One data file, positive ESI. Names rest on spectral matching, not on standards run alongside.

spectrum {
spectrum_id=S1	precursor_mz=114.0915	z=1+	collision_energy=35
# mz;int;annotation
52.9767;11;
55.0181;25;C3H3O+ loss of C3H9N
55.0545;54;C4H7+ loss of C2H5NO
67.0545;19;C5H7+ loss of CH5NO
68.0497;17;C4H6N+ loss of C2H6O
69.0702;111;C5H9+ loss of CH3NO
79.0547;136;C6H7+ loss of H2O + NH3
86.9546;12;
93.1171;12;
96.0813;66;C6H10N+ loss of H2O
97.0651;19;C6H9O+ loss of NH3
114.0919;999;C6H12NO+ (precursor)
}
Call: The ion is C6H12NO+. Estimated probability 1.00. It comes off at 2.7 min.

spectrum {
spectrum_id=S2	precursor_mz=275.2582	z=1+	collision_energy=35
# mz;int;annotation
57.0337;27;
57.0702;464;C4H9+
59.0495;999;C3H7O+
69.0702;32;
71.0860;394;C5H11+
85.1016;323;C6H13+ loss of C10H22O3
106.9200;19;
117.0914;26;
137.0460;51;
138.0496;40;
138.0554;31;
159.0279;21;
200.8828;17;
}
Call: Ion C16H35O3+, likely [M+H]+ of C16H34O3; structure open. Estimated probability 0.98. It comes off at 2.6 min.
Chance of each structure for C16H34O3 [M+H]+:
- 1-(1-decoxypropan-2-yloxy)propan-2-ol, CCCCCCCCCCOCC(C)OCC(C)O, p=11%
- CC(C)CCCC(C)CCOCC(C)OCC(C)O (in silico), p=8%
- something else, p=81%

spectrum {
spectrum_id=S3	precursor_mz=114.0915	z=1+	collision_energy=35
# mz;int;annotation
55.0181;25;C3H3O+ loss of C3H9N
55.0546;66;C4H7+ loss of C2H5NO
69.0703;110;C5H9+ loss of CH3NO
71.0293;13;
71.8798;12;
77.0388;14;
79.0547;139;C6H7+ loss of H2O + NH3
85.9840;14;
96.0813;73;C6H10N+ loss of H2O
97.0651;25;C6H9O+ loss of NH3
114.0919;999;C6H12NO+ (precursor)
}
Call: The ion is C6H12NO+. Estimated probability 1.00. It comes off at 2.7 min.

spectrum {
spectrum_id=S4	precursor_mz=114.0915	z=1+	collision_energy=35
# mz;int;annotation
55.0182;30;C3H3O+ loss of C3H9N
55.0545;72;C4H7+ loss of C2H5NO
65.0822;15;
67.0545;28;C5H7+ loss of CH5NO
68.0498;28;C4H6N+ loss of C2H6O
69.0703;121;C5H9+ loss of CH3NO
79.0547;140;C6H7+ loss of H2O + NH3
96.0813;82;C6H10N+ loss of H2O
97.0651;24;C6H9O+ loss of NH3
114.0919;999;C6H12NO+ (precursor)
}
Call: The ion is C6H12NO+. Estimated probability 1.00. It comes off at 2.6 min.

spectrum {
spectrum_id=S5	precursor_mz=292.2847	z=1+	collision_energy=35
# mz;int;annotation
57.0337;32;
57.0702;455;C4H9+
59.0495;999;C3H7O+
69.0701;29;
71.0860;474;C5H11+
83.0858;29;
85.1016;461;C6H13+
96.9633;33;
114.8933;25;
117.0915;130;C6H13O2+ loss of C10H25NO
135.1020;73;C6H15O3+ loss of C10H23N
216.2318;27;
226.7823;25;
238.0302;24;
}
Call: Ion C16H38NO3+, likely [M+NH4]+ of C16H34O3; structure open. Estimated probability 0.95. It comes off at 2.9 min.

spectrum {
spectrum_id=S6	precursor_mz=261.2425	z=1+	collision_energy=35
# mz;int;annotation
52.9567;61;
57.0702;405;C4H9+
59.0495;999;C3H7O+
64.0465;65;
71.0860;331;C5H11+ loss of C10H22O3
80.9388;67;
85.1015;284;C6H13+ loss of C9H20O3
103.0758;374;C5H11O2+ loss of C10H22O
109.0201;77;
120.0630;69;
216.7908;80;
221.1788;69;
}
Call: Ion C15H33O3+, likely [M+H]+ of C15H32O3; structure open. Likely class: Organooxygen compounds. Estimated probability 0.95. It comes off at 2.5 min.
Chance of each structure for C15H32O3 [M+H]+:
- 1-[2-(2-methoxyethoxy)ethoxy]decane, CCCCCCCCCCOCCOCCOC, p=45%
- something else, p=55%

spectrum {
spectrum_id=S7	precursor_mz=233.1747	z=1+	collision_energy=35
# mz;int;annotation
50.8968;83;
57.0339;999;C3H5O+ loss of C9H20O3
59.0494;308;C3H7O+ loss of C9H18O3
99.0806;87;C6H11O+ loss of C6H14O3
215.9864;77;
}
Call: The ion is C12H25O4+. Estimated probability 0.99. It comes off at 2.7 min.
Chance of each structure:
- C=CCOCC(C)OCC(C)OCC(C)O as [M+H]+, p=15%
- Tetrapropylene glycol, CC(O)COC(C)COC(C)COC(C)CO as [M+H-H2O]+, p=5%
- something else, p=80%

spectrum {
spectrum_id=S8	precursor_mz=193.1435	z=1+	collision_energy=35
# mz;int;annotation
59.0495;999;C3H7O+ loss of C6H14O3
113.8788;45;
165.9810;42;
}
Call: The ion is C9H21O4+. Estimated probability 0.97. It comes off at 2.9 min.

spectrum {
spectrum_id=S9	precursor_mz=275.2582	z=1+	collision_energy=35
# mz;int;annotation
57.0703;538;C4H9+
59.0495;999;C3H7O+
69.0338;23;
69.0701;25;
71.0860;455;C5H11+
85.1017;344;C6H13+ loss of C10H22O3
96.0446;64;
117.0915;28;
126.0555;65;
138.0555;386;
144.0663;118;
159.0280;62;
168.0661;55;
186.0769;37;
}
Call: Ion C16H35O3+, likely [M+H]+ of C16H34O3; structure open. Estimated probability 0.71. It comes off at 2.8 min.
Chance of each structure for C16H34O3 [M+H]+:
- 1-(1-decoxypropan-2-yloxy)propan-2-ol, CCCCCCCCCCOCC(C)OCC(C)O, p=34%
- 2-(2-decoxypropoxy)propan-1-ol, CCCCCCCCCCOC(C)COC(C)CO, p=6%
- something else, p=60%

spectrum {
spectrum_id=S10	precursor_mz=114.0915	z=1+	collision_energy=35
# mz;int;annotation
55.0181;22;C3H3O+ loss of C3H9N
55.0544;50;C4H7+ loss of C2H5NO
67.0545;25;C5H7+ loss of CH5NO
68.0499;29;C4H6N+ loss of C2H6O
69.0703;126;C5H9+ loss of CH3NO
79.0547;143;C6H7+ loss of H2O + NH3
95.0496;15;
96.0813;89;C6H10N+ loss of H2O
97.0652;35;C6H9O+ loss of NH3
114.0919;999;C6H12NO+ (precursor)
}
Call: The ion is C6H12NO+. Estimated probability 1.00. It comes off at 2.8 min.

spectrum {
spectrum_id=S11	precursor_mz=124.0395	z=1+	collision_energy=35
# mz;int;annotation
53.0389;29;C4H5+ loss of C2HNO2
61.9500;12;
65.0940;13;
72.0367;14;
78.0343;112;C5H4N+ loss of CH2O2
78.9818;14;
80.0500;413;C5H6N+ loss of CO2
82.9312;14;
96.0449;226;C5H6NO+ loss of CO
121.9466;15;
124.0399;999;C6H6NO2+ (precursor)
}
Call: The ion is C6H6NO2+. Estimated probability 1.00. It comes off at 2.7 min.

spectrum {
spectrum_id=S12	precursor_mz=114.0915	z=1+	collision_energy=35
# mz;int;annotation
55.0544;55;C4H7+ loss of C2H5NO
67.0546;17;C5H7+ loss of CH5NO
69.0704;127;C5H9+ loss of CH3NO
79.0547;149;C6H7+ loss of H2O + NH3
86.0969;16;C5H12N+ loss of CO
95.0495;15;
96.0814;79;C6H10N+ loss of H2O
97.0653;27;C6H9O+ loss of NH3
98.9691;12;
109.0424;13;
114.0919;999;C6H12NO+ (precursor)
}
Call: The ion is C6H12NO+. Estimated probability 1.00. It comes off at 2.9 min.

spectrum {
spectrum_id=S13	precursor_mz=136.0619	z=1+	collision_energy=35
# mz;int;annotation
67.0294;26;C3H3N2+ loss of C2H3N3
82.0401;21;C3H4N3+ loss of C2H2N2
92.0246;61;C4H2N3+ loss of CH4N2
94.0402;67;C4H4N3+ loss of CH2N2
119.0359;222;C5H3N4+ loss of NH3
136.0624;999;C5H6N5+ (precursor)
}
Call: Level 2: Adenine | C5H5N5 | [M+H]+ | Nc1ncnc2[nH]cnc12. It comes off at 2.5 min.

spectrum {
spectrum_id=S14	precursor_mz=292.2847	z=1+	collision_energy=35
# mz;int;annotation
57.0703;431;C4H9+
59.0496;999;C3H7O+
69.0702;34;
71.0860;481;C5H11+
85.1017;314;C6H13+
90.9369;24;
117.0916;113;C6H13O2+ loss of C10H25NO
135.1020;42;C6H15O3+ loss of C10H23N
176.0056;28;
282.2119;24;
}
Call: Ion C16H38NO3+, likely [M+NH4]+ of C16H34O3; structure open. Estimated probability 0.95. It comes off at 2.8 min.

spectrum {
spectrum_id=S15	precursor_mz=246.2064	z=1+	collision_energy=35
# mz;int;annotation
57.0701;47;C4H9+ loss of C9H19NO3
62.0603;41;C2H8NO+ loss of C11H20O2
73.0286;109;C3H5O2+ loss of C10H23NO
84.0813;159;C5H10N+ loss of C8H18O3
85.0651;92;C5H9O+ loss of C8H19NO2
100.9242;30;
102.0919;389;C5H12NO+ loss of C8H16O2
106.0869;195;C4H12NO2+ loss of C9H16O
112.8963;185;
114.8934;112;
125.8946;29;
146.1181;589;C7H16NO2+ loss of C6H12O
246.2074;999;C13H28NO3+ (precursor)
}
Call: Ion C13H28NO3+, likely [M+H]+ of C13H27NO3; structure open. Estimated probability 0.89. It comes off at 2.9 min.
Chance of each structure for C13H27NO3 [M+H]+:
- CC1(C)CC(O)CC(C)(C)N1CCOCCO (in silico), p=14%
- CC1(C)CC(OCCO)CC(C)(C)N1CCO, p=6%
- CC1(C)CC(O)CC(C)(C)N1C(C)(O)CCO, p=4%
- something else, p=76%

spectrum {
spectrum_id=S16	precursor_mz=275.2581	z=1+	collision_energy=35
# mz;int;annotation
52.0003;16;
55.0545;15;
56.9413;15;
57.0338;25;
57.0703;513;C4H9+
59.0496;999;C3H7O+
69.0702;29;
71.0860;392;C5H11+
71.9924;19;
83.0859;23;
85.1017;322;C6H13+ loss of C10H22O3
179.8671;19;
226.0787;17;
228.9668;17;
}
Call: Ion C16H35O3+, likely [M+H]+ of C16H34O3; structure open. Estimated probability 0.98. It comes off at 2.5 min.
Chance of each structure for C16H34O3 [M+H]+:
- 1-(1-decoxypropan-2-yloxy)propan-2-ol, CCCCCCCCCCOCC(C)OCC(C)O, p=11%
- CC(C)CCCC(C)CCOCC(C)OCC(C)O (in silico), p=8%
- something else, p=81%

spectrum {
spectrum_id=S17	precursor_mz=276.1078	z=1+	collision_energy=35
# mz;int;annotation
57.0702;87;C4H9+
59.0495;177;C3H7O+
71.0860;73;C5H11+
84.0448;76;C4H6NO+ loss of C7H12O6
85.1016;58;C6H13+ loss of C5H5NO7
96.0449;181;C5H6NO+ loss of C6H12O6
97.0290;38;
98.0605;82;C5H8NO+ loss of C6H10O6
109.0289;53;C6H5O2+ loss of C5H13NO5
126.0555;149;C6H8NO2+ loss of C5H10O5
138.0556;999;C7H8NO2+ loss of C4H10O5
144.0662;201;C6H10NO3+ loss of C5H8O4
168.0662;124;C8H10NO3+ loss of C3H8O4
186.0770;80;C8H12NO4+ loss of C3H6O3
}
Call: The ion is C11H18NO7+. Estimated probability 1.00. It comes off at 2.8 min.

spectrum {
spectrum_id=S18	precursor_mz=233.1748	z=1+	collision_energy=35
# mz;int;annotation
56.0125;77;
57.0339;999;C3H5O+ loss of C9H20O3
59.0495;362;C3H7O+ loss of C9H18O3
59.0508;73;
157.1866;77;
157.8137;76;
}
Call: The ion is C12H25O4+. Estimated probability 0.99. It comes off at 2.8 min.
Chance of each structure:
- C=CCOCC(C)OCC(C)OCC(C)O as [M+H]+, p=15%
- Tetrapropylene glycol, CC(O)COC(C)COC(C)COC(C)CO as [M+H-H2O]+, p=5%
- something else, p=80%

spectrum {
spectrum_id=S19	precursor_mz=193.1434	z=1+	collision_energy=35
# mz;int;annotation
52.9868;49;
57.0469;54;
59.0495;999;C3H7O+ loss of C6H14O3
75.0112;53;
149.9780;73;
149.9987;68;
}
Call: Ion C9H21O4+, likely [M+H]+ of C9H20O4; structure open. Likely class: Organooxygen compounds. Estimated probability 0.94. It comes off at 2.7 min.
Chance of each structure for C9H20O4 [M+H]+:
- 2-[2-(2-hydroxypropoxy)propoxy]propan-1-ol, CC(O)COC(C)COC(C)CO, p=6%
- 1-[2-(2-hydroxypropoxy)propoxy]propan-2-ol, CC(O)COCC(C)OCC(C)O, p=6%
- something else, p=88%

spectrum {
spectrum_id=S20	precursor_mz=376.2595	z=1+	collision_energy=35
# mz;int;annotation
52.9813;73;
57.0703;667;C4H9+
69.0226;66;
123.9265;79;
136.8415;62;
209.1289;280;C11H17N2O2+ loss of C10H17NO
218.1297;126;C12H16N3O+ loss of C9H18O2
219.1140;82;C12H15N2O2+ loss of C9H19NO
275.1760;148;C16H23N2O2+ loss of C5H11NO
292.2025;153;C16H26N3O2+ loss of C5H8O
293.1874;149;C16H25N2O3+ loss of C5H9N
302.1874;270;C17H24N3O2+ loss of C4H10O
327.3009;60;
376.2609;999;C21H34N3O3+ (precursor)
}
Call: The ion is C21H34N3O3+. Estimated probability 0.97. It comes off at 2.5 min.

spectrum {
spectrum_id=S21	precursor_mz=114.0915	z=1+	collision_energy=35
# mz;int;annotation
55.0182;22;C3H3O+ loss of C3H9N
55.0352;16;
55.0545;43;C4H7+ loss of C2H5NO
67.0547;18;C5H7+ loss of CH5NO
69.0703;100;C5H9+ loss of CH3NO
72.0810;23;C4H10N+ loss of C2H2O
79.0547;115;C6H7+ loss of H2O + NH3
95.8918;17;
96.0811;77;C6H10N+ loss of H2O
97.0652;19;C6H9O+ loss of NH3
114.0919;999;C6H12NO+ (precursor)
}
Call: The ion is C6H12NO+. Estimated probability 1.00. It comes off at 2.5 min.

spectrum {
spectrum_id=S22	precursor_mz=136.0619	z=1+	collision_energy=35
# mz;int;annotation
67.0293;45;C3H3N2+ loss of C2H3N3
92.0247;49;C4H2N3+ loss of CH4N2
94.0405;52;C4H4N3+ loss of CH2N2
119.0357;294;C5H3N4+ loss of NH3
136.0623;999;C5H6N5+ (precursor)
}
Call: The ion is C5H6N5+. Estimated probability 1.00. It comes off at 2.6 min.

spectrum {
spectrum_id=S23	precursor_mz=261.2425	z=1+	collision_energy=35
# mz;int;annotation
57.0703;500;C4H9+
59.0495;999;C3H7O+
71.0858;184;C5H11+ loss of C10H22O3
85.1015;141;C6H13+ loss of C9H20O3
86.9785;46;
103.0758;355;C5H11O2+ loss of C10H22O
112.8962;231;
113.0434;42;
178.7908;46;
228.2870;49;
}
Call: Ion C15H33O3+, likely [M+H]+ of C15H32O3; structure open. Estimated probability 0.97. It comes off at 2.7 min.
Chance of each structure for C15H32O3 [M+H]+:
- 1-[2-(2-methoxyethoxy)ethoxy]decane, CCCCCCCCCCOCCOCCOC, p=45%
- something else, p=55%

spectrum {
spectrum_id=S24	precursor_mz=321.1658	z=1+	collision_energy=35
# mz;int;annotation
52.9165;34;
96.0446;62;C5H6NO+
97.0285;40;
98.0603;93;C5H8NO+
112.8963;353;
114.8937;92;
126.0553;180;C6H8NO2+ loss of C7H17NO5
128.1146;32;
138.0555;999;C7H8NO2+ loss of C6H17NO5
144.0660;216;C6H10NO3+ loss of C7H15NO4
145.8600;31;
168.0663;280;C8H10NO3+ loss of C5H15NO4
186.0769;278;C8H12NO4+ loss of C5H13NO3
276.1089;381;C11H18NO7+ loss of C2H7N
}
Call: The ion is C13H25N2O7+. Estimated probability 1.00. It comes off at 2.9 min.

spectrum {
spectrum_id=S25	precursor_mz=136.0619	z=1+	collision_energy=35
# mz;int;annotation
67.0294;45;C3H3N2+ loss of C2H3N3
74.8921;33;
119.0357;217;C5H3N4+ loss of NH3
136.0624;999;C5H6N5+ (precursor)
}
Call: The ion is C5H6N5+. Estimated probability 1.00. It comes off at 2.7 min.

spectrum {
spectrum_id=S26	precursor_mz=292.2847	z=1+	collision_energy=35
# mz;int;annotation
57.0703;569;C4H9+
59.0495;999;C3H7O+
69.0470;30;
69.0702;35;
71.0860;498;C5H11+
85.1017;381;C6H13+
99.1174;32;
111.1171;29;
114.8937;36;
117.0915;169;C6H13O2+ loss of C10H25NO
135.1021;50;C6H15O3+ loss of C10H23N
139.9042;28;
177.0000;45;
217.9113;30;
}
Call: Ion C16H38NO3+, likely [M+NH4]+ of C16H34O3; structure open. Estimated probability 0.95. It comes off at 2.7 min.

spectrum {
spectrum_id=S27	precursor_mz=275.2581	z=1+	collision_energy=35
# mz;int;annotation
50.9561;16;
57.0338;20;
57.0703;457;C4H9+
59.0495;999;C3H7O+
69.0701;46;C5H9+
71.0860;423;C5H11+
83.0859;22;
85.1016;278;C6H13+ loss of C10H22O3
110.0509;15;
117.0914;56;C6H13O2+ loss of C10H22O
138.0555;81;
144.0664;16;
159.0280;23;
}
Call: Ion C16H35O3+, likely [M+H]+ of C16H34O3; structure open. Estimated probability 0.99. It comes off at 2.7 min.
Chance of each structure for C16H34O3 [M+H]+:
- 1-(1-decoxypropan-2-yloxy)propan-2-ol, CCCCCCCCCCOCC(C)OCC(C)O, p=11%
- CC(C)CCCC(C)CCOCC(C)OCC(C)O (in silico), p=8%
- something else, p=81%

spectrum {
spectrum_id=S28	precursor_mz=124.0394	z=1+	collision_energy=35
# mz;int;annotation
51.0232;5;
53.0390;54;C4H5+ loss of C2HNO2
68.0498;14;C4H6N+ loss of C2O2
78.0343;131;C5H4N+ loss of CH2O2
79.0421;8;
80.0499;412;C5H6N+ loss of CO2
82.1088;6;
96.0449;255;C5H6NO+ loss of CO
124.0399;999;C6H6NO2+ (precursor)
}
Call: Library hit: nicotinic acid; C6H5NO2; [M+H]+; O=C(O)c1cccnc1. Ambiguous: Isonicotinic acid (O=C(O)c1ccncc1) fits too. It comes off at 2.6 min.

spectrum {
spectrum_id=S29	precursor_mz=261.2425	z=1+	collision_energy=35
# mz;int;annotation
56.9743;44;
57.0703;283;C4H9+
59.0495;999;C3H7O+
71.0859;224;C5H11+ loss of C10H22O3
85.1015;180;C6H13+ loss of C9H20O3
103.0760;298;C5H11O2+ loss of C10H22O
131.0169;46;
137.1385;40;
190.2187;48;
}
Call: Ion C15H33O3+, likely [M+H]+ of C15H32O3; structure open. Likely class: Organooxygen compounds. Estimated probability 0.96. It comes off at 2.6 min.
Chance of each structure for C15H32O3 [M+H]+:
- 1-[2-(2-methoxyethoxy)ethoxy]decane, CCCCCCCCCCOCCOCCOC, p=45%
- something else, p=55%

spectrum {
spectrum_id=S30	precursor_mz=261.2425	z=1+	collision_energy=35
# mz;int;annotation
55.0284;45;
57.0703;369;C4H9+
59.0496;999;C3H7O+
71.0860;294;C5H11+ loss of C10H22O3
83.9921;44;
85.1015;180;C6H13+ loss of C9H20O3
103.0760;353;C5H11O2+ loss of C10H22O
112.8963;398;
237.7443;44;
}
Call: Ion C15H33O3+, likely [M+H]+ of C15H32O3; structure open. Estimated probability 0.97. It comes off at 2.8 min.
Chance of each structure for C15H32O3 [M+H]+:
- 1-[2-(2-methoxyethoxy)ethoxy]decane, CCCCCCCCCCOCCOCCOC, p=45%
- something else, p=55%

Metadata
Organism: Vibrio cholerae
Acquired on: Thermo Fusion Orbitrap
Method: hilic pos
Strain: N16961 background
Material: bacterial cells
Sample: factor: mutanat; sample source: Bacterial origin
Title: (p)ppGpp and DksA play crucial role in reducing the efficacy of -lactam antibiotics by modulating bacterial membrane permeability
